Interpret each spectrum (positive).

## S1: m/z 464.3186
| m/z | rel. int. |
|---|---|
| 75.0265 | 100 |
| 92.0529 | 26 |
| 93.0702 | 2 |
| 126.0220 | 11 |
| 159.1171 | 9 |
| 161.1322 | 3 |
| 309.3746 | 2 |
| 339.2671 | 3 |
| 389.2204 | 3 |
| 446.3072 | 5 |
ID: Ion C27H46NO3S+, likely [M+H]+ of C27H45NO3S; structure open. Confidence 0.93. Retention 292 s.
Structure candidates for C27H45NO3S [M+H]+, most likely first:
  CSCCNC(=O)CCC(C)C1CCC2C3C(=O)CC4CC(O)CCC4(C)C3CCC12C (in silico) (0.15)
  something else (0.85)
Assigned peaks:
  75.0265: C3H7S+
  92.0529: C3H10NS+
  126.0220: C2H8NO3S+
  159.1171: C12H15+
  446.3072: C27H44NO2S+ (loss of H2O)

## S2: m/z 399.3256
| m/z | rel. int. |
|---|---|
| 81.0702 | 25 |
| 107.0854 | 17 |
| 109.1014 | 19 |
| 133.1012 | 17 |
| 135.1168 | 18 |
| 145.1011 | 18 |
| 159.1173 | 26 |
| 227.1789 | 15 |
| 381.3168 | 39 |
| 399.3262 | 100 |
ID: Ion formula C27H43O2+; adduct and structure open. Confidence 1.00. Retention 303 s.
Assigned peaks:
  81.0702: C6H9+
  107.0854: C8H11+
  109.1014: C8H13+
  133.1012: C10H13+
  135.1168: C10H15+
  145.1011: C11H13+
  159.1173: C12H15+
  227.1789: C17H23+ (loss of C10H20O2)
  381.3168: C27H41O+ (loss of H2O)
  399.3262: C27H43O2+ (precursor)

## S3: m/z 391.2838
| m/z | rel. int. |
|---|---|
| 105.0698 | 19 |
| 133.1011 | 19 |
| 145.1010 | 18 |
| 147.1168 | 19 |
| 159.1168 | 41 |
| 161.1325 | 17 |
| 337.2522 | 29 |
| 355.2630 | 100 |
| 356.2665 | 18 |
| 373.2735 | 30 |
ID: Ion C24H39O4+, likely [M+H]+ of C24H38O4; structure open. Confidence 0.81. Retention 283 s.
Structure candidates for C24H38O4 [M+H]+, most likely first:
  CC(CCC(=O)O)C1CCC2C3CC(=O)C4CC(O)CCC4(C)C3CCC12C (0.09)
  3beta,7beta-Dihydroxychol-5-en-24-oic Acid, CC(CCC(=O)O)C1CCC2C3C(O)C=C4CC(O)CCC4(C)C3CCC12C (0.05)
  something else (0.86)
Assigned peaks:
  105.0698: C8H9+
  133.1011: C10H13+
  145.1010: C11H13+
  147.1168: C11H15+
  159.1168: C12H15+
  161.1325: C12H17+
  337.2522: C24H33O+ (loss of 3 H2O)
  355.2630: C24H35O2+ (loss of 2 H2O)
  373.2735: C24H37O3+ (loss of H2O)

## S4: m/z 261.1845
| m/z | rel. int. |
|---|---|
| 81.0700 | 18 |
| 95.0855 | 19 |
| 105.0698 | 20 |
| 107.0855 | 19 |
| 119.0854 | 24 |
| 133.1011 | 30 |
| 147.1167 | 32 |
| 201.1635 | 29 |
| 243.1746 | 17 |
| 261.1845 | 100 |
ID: Ion formula C17H25O2+; adduct and structure open. Confidence 1.00. Retention 308 s.
Assigned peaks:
  81.0700: C6H9+ (loss of C11H16O2)
  95.0855: C7H11+ (loss of C10H14O2)
  105.0698: C8H9+ (loss of C9H16O2)
  107.0855: C8H11+ (loss of C9H14O2)
  119.0854: C9H11+ (loss of C8H14O2)
  133.1011: C10H13+ (loss of C7H12O2)
  147.1167: C11H15+ (loss of C6H10O2)
  201.1635: C15H21+ (loss of C2H4O2)
  243.1746: C17H23O+ (loss of H2O)
  261.1845: C17H25O2+ (precursor)

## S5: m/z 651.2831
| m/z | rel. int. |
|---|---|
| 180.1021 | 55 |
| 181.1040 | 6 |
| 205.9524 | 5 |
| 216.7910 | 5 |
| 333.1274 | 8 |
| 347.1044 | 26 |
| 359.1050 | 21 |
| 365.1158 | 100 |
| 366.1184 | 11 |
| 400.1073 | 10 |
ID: No confident match or formula. Retention 310 s.

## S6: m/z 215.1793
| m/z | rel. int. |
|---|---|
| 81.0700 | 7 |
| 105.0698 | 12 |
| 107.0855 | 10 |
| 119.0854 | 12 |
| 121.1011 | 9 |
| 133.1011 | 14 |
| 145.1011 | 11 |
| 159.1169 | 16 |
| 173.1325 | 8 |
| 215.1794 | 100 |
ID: Ion formula C16H23+; adduct and structure open. Confidence 1.00. Retention 308 s.
Assigned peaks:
  81.0700: C6H9+ (loss of C10H14)
  105.0698: C8H9+ (loss of C8H14)
  107.0855: C8H11+ (loss of C8H12)
  119.0854: C9H11+ (loss of C7H12)
  121.1011: C9H13+ (loss of C7H10)
  133.1011: C10H13+ (loss of C6H10)
  145.1011: C11H13+ (loss of C5H10)
  159.1169: C12H15+ (loss of C4H8)
  173.1325: C13H17+ (loss of C3H6)
  215.1794: C16H23+ (precursor)

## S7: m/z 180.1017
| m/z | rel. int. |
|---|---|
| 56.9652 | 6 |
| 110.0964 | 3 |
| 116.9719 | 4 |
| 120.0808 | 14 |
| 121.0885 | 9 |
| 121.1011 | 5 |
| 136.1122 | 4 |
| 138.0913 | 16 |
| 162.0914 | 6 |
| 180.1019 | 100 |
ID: Ion formula C10H14NO2+; adduct and structure open. Confidence 0.99. Retention 306 s.
Assigned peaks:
  110.0964: C7H12N+ (loss of C3H2O2)
  120.0808: C8H10N+ (loss of C2H4O2)
  121.0885: C8H11N+•
  121.1011: C9H13+ (loss of CHNO2)
  136.1122: C9H14N+ (loss of CO2)
  138.0913: C8H12NO+ (loss of C2H2O)
  162.0914: C10H12NO+ (loss of H2O)
  180.1019: C10H14NO2+ (precursor)

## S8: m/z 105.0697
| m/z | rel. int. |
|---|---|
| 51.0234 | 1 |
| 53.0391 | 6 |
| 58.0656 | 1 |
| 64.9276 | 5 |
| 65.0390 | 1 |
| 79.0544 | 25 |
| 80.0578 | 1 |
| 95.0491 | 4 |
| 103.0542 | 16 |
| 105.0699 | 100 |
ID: Ion formula C8H9+; adduct and structure open. Confidence 1.00. Retention 309 s.
Assigned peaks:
  53.0391: C4H5+ (loss of C4H4)
  65.0390: C5H5+ (loss of C3H4)
  79.0544: C6H7+ (loss of C2H2)
  105.0699: C8H9+ (precursor)

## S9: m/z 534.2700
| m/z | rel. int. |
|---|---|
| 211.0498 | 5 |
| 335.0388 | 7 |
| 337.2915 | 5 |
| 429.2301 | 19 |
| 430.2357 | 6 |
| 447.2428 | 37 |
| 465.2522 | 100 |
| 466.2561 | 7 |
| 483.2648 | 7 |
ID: Unassigned. Retention 283 s.

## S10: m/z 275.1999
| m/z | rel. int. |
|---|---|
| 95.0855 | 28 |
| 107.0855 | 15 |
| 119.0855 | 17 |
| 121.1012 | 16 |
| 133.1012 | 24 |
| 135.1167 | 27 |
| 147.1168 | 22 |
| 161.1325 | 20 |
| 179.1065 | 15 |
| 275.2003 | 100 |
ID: Ion formula C18H27O2+; adduct and structure open. Confidence 1.00. Retention 307 s.
Assigned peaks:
  95.0855: C7H11+ (loss of C11H16O2)
  107.0855: C8H11+ (loss of C10H16O2)
  119.0855: C9H11+ (loss of C9H16O2)
  121.1012: C9H13+ (loss of C9H14O2)
  133.1012: C10H13+ (loss of C8H14O2)
  135.1167: C10H15+ (loss of C8H12O2)
  147.1168: C11H15+ (loss of C7H12O2)
  161.1325: C12H17+ (loss of C6H10O2)
  179.1065: C11H15O2+ (loss of C7H12)
  275.2003: C18H27O2+ (precursor)

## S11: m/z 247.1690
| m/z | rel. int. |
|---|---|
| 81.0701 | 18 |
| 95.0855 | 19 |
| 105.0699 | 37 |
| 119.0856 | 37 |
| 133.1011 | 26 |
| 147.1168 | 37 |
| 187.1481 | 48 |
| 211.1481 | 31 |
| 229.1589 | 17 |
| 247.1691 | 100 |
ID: Ion formula C16H23O2+; adduct and structure open. Confidence 1.00. Retention 306 s.
Assigned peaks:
  81.0701: C6H9+ (loss of C10H14O2)
  95.0855: C7H11+ (loss of C9H12O2)
  105.0699: C8H9+ (loss of C8H14O2)
  119.0856: C9H11+ (loss of C7H12O2)
  133.1011: C10H13+ (loss of C6H10O2)
  147.1168: C11H15+ (loss of C5H8O2)
  187.1481: C14H19+ (loss of C2H4O2)
  211.1481: C16H19+ (loss of 2 H2O)
  229.1589: C16H21O+ (loss of H2O)
  247.1691: C16H23O2+ (precursor)

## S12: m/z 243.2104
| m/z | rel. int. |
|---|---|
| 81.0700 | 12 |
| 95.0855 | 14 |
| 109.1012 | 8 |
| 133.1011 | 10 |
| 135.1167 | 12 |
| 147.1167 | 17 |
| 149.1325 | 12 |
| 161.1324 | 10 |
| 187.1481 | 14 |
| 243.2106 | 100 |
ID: Ion formula C18H27+; adduct and structure open. Confidence 1.00. Retention 308 s.
Assigned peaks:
  81.0700: C6H9+ (loss of C12H18)
  95.0855: C7H11+ (loss of C11H16)
  109.1012: C8H13+ (loss of C10H14)
  133.1011: C10H13+ (loss of C8H14)
  135.1167: C10H15+ (loss of C8H12)
  147.1167: C11H15+ (loss of C7H12)
  149.1325: C11H17+ (loss of C7H10)
  161.1324: C12H17+ (loss of C6H10)
  187.1481: C14H19+ (loss of C4H8)
  243.2106: C18H27+ (precursor)

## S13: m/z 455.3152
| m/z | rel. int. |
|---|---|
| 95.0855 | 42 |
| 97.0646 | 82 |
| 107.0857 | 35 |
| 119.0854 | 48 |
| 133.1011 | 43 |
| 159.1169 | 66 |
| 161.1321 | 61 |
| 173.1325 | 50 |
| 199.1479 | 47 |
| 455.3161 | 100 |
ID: Ion formula C29H43O4+; adduct and structure open. Confidence 1.00. Retention 287 s.
Assigned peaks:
  95.0855: C7H11+
  97.0646: C6H9O+
  107.0857: C8H11+
  119.0854: C9H11+
  133.1011: C10H13+
  159.1169: C12H15+
  161.1321: C12H17+
  173.1325: C13H17+
  199.1479: C15H19+
  455.3161: C29H43O4+ (precursor)

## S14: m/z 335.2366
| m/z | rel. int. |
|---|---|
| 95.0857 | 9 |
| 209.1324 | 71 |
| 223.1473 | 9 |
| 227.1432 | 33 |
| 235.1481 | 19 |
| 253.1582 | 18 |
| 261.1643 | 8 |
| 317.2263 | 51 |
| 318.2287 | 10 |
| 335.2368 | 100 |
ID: Best ion formula, uncertain: C24H31O+. Confidence 0.85. Retention 277 s.
Assigned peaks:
  95.0857: C7H11+
  209.1324: C16H17+ (loss of C8H14O)
  223.1473: C17H19+ (loss of C7H12O)
  227.1432: C16H19O+ (loss of C8H12)
  235.1481: C18H19+ (loss of C6H12O)
  253.1582: C18H21O+ (loss of C6H10)
  261.1643: C20H21+ (loss of C4H10O)
  317.2263: C24H29+ (loss of H2O)
  335.2368: C24H31O+ (precursor)

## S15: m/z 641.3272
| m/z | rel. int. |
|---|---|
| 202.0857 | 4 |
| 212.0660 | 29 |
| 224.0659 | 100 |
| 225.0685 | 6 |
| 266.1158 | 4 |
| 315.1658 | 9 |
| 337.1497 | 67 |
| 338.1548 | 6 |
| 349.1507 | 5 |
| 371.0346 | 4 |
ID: Not annotated. Retention 310 s.

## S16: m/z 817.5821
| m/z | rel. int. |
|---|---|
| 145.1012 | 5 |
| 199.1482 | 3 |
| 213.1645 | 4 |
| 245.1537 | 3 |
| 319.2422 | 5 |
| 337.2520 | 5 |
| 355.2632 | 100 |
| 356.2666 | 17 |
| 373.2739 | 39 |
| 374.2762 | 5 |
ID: Ion formula C48H81O10+; adduct and structure open. Likely class: Steroids and steroid derivatives. Confidence 1.00. Retention 298 s.
Structure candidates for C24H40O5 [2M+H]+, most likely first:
  cholic acid, CC(CCC(=O)O)C1CCC2C3C(O)CC4CC(O)CCC4(C)C3CC(O)C12C (0.30)
  something else (0.70)
Assigned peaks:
  145.1012: C11H13+
  319.2422: C24H31+
  337.2520: C24H33O+
  355.2632: C24H35O2+
  373.2739: C24H37O3+

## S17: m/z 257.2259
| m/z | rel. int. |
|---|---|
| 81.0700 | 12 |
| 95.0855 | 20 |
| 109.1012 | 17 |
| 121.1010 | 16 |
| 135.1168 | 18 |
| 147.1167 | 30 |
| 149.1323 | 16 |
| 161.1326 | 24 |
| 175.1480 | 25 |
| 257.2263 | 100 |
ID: Ion formula C19H29+; adduct and structure open. Confidence 1.00. Retention 308 s.
Structure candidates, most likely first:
  Androstane-3,17-diol, CC12CCC3C(CCC4CC(O)CCC43C)C1CCC2O as [M+H-2H2O]+ (0.17)
  CC12CCCC1C1CC=C3CC(O)CCC3(C)C1CC2 as [M+H-H2O]+ (0.09)
  CC12CCCC=C1CCC1C2CCC2(C)C(O)CCC12 as [M+H-H2O]+ (0.09)
  something else (0.65)
Assigned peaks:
  81.0700: C6H9+ (loss of C13H20)
  95.0855: C7H11+ (loss of C12H18)
  109.1012: C8H13+ (loss of C11H16)
  121.1010: C9H13+ (loss of C10H16)
  135.1168: C10H15+ (loss of C9H14)
  147.1167: C11H15+ (loss of C8H14)
  149.1323: C11H17+ (loss of C8H12)
  161.1326: C12H17+ (loss of C7H12)
  175.1480: C13H19+ (loss of C6H10)
  257.2263: C19H29+ (precursor)

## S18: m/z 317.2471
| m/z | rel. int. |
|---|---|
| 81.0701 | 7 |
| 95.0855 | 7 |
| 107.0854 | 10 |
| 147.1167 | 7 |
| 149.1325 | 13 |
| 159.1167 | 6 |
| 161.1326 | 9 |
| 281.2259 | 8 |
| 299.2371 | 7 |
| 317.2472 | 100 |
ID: Ion C21H33O2+, likely [M+H]+ of C21H32O2; structure open. Confidence 0.94. Retention 302 s.
Structure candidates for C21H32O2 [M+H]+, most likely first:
  CC(=O)C1=CCC2C3CCC4CC(O)CCC4(C)C3CCC12C (0.30)
  CC(=O)C1CC(=O)C2C3CCC4CCCCC4(C)C3CCC12C (0.04)
  something else (0.66)
Assigned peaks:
  81.0701: C6H9+
  95.0855: C7H11+
  107.0854: C8H11+
  147.1167: C11H15+ (loss of C10H18O2)
  149.1325: C11H17+ (loss of C10H16O2)
  159.1167: C12H15+ (loss of C9H18O2)
  161.1326: C12H17+ (loss of C9H16O2)
  281.2259: C21H29+ (loss of 2 H2O)
  299.2371: C21H31O+ (loss of H2O)
  317.2472: C21H33O2+ (precursor)

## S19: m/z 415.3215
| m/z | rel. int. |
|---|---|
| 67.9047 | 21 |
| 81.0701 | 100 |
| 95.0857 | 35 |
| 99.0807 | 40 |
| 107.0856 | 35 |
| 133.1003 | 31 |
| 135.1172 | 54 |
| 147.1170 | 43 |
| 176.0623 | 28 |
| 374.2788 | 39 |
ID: Ion formula C27H43O3+; adduct and structure open. Confidence 0.96. Retention 312 s.
Structure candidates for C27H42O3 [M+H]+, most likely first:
  CC(=O)C1=CCC2C3CCC4CC(OC(=O)CCC(C)C)CCC4(C)C3CCC12C (0.19)
  C=CCOC(=O)CCC(C)C1CCC2C3CC=C4CC(O)CCC4(C)C3CCC12C (0.06)
  diosgenin, CC1CCC2(OC1)OC1CC3C4CC=C5CC(O)CCC5(C)C4CCC3(C)C1C2C (0.04)
  CCCCCC(=O)OC1CCC2(C)C(CCC3C4CC=C(C(C)=O)C4(C)CCC32)C1 (0.03)
  CC(C)CC=CC(C(=O)O)C1=CCC2(C)C(CCC3C4CCC(O)C4(C)CCC32)C1 (0.03)
  something else (0.65)
Assigned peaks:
  81.0701: C6H9+
  95.0857: C7H11+
  99.0807: C6H11O+
  107.0856: C8H11+
  133.1003: C10H13+
  135.1172: C10H15+
  147.1170: C11H15+

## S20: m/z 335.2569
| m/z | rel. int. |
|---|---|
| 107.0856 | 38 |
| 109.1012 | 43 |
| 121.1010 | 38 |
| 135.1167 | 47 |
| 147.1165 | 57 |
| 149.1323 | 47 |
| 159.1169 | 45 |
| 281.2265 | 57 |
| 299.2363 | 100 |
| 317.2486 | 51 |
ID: Tentative: 11-Keto-pregnanediol (C21H34O3, [M+H]+), CC(O)C1CCC2C3CCC4CC(O)CCC4(C)C3C(=O)CC12C, or a close isomer. Retention 296 s.
Assigned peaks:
  107.0856: C8H11+
  109.1012: C8H13+
  121.1010: C9H13+
  135.1167: C10H15+
  147.1165: C11H15+ (loss of C10H20O3)
  149.1323: C11H17+ (loss of C10H18O3)
  159.1169: C12H15+ (loss of C9H20O3)
  281.2265: C21H29+ (loss of 3 H2O)
  299.2363: C21H31O+ (loss of 2 H2O)
  317.2486: C21H33O2+ (loss of H2O)

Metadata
Organism or sample type: Rattus norvegicus
Instrument: Q Exactive
Study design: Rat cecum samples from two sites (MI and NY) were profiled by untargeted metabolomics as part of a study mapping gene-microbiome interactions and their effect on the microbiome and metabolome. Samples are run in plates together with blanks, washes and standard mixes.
Sample: setting: site MI; method: C18 reverse phase, positive mode, Q Exactive; material: cecum; extract: 50% MeOH
Project: CMI - SEED - Cecum Metabolomics
Repository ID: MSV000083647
